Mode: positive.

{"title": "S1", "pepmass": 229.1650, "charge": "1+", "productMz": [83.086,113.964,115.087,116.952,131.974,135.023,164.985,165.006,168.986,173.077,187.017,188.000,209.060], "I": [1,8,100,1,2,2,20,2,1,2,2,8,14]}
Composition C10H21N4O2+; not identified further. Retention 6.2 min.
Assigned peaks: 115.087 C5H11N2O+

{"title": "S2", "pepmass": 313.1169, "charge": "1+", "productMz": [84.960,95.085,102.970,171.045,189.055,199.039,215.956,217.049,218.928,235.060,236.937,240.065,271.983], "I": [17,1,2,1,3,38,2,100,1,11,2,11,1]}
Ion C17H17N2O4+; neutral C17H16N2O4, RDBE 11; structure open. Retention 6.3 min.
Assigned peaks: 240.065 C14H10NO3+ | 217.049 C12H9O4+ | 199.039 C12H7O3+

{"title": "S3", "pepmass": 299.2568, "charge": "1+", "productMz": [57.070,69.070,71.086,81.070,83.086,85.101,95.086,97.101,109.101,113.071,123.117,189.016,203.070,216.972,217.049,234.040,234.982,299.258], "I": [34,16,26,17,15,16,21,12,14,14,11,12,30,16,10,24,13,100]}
Composition C18H35O3+; not identified further. Retention 6.5 min.
Assigned peaks: 299.258 C18H35O3+ (precursor) | 123.117 C9H15+ | 109.101 C8H13+ | 97.101 C7H13+ | 95.086 C7H11+ | 85.101 C6H13+ | 83.086 C6H11+ | 81.070 C6H9+ | 71.086 C5H11+ | 69.070 C5H9+ | 57.070 C4H9+

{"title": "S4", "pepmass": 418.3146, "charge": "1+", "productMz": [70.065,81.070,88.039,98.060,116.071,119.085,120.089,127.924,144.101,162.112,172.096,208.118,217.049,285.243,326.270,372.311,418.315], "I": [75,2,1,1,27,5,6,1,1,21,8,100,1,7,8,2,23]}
C22H44NO6+ fits the precursor and fragments; [M+H]+ of C22H43NO6. Structure not assigned. Retention 6.5 min.
Assigned peaks: 418.315 C22H44NO6+ (precursor) | 326.270 C19H36NO3+ | 285.243 C17H33O3+ | 208.118 C8H18NO5+ | 172.096 C8H14NO3+ | 162.112 C7H16NO3+ | 119.085 C9H11+ | 116.071 C5H10NO2+ | 70.065 C4H8N+

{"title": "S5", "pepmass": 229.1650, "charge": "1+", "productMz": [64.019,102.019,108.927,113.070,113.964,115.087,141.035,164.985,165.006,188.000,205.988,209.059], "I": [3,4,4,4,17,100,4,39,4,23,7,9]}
Composition C10H21N4O2+; not identified further. Retention 6.6 min.
Assigned peaks: 115.087 C5H11N2O+ | 113.070 C5H9N2O+

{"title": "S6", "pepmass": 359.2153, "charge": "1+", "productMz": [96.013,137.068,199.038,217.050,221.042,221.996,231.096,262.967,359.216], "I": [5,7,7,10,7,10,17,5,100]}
Unknown. Retention 6.6 min.

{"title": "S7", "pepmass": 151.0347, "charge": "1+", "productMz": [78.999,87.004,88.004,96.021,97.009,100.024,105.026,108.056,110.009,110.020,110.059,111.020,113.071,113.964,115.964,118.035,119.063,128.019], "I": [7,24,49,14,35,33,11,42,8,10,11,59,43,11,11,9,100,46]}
Not annotated. Retention 6.6 min.

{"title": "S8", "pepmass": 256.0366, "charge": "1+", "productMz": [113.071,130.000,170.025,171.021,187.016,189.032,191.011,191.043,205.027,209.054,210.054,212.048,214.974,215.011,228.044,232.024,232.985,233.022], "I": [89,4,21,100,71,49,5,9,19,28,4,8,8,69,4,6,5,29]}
No annotation. Retention 6.6 min.

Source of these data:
Organism or sample type: Elephas maximus
Instrument: Q Exactive
Method: LC-MS/MS, Q Exactive, DDA
Material: feces
Extract: 50% methanol
Dataset: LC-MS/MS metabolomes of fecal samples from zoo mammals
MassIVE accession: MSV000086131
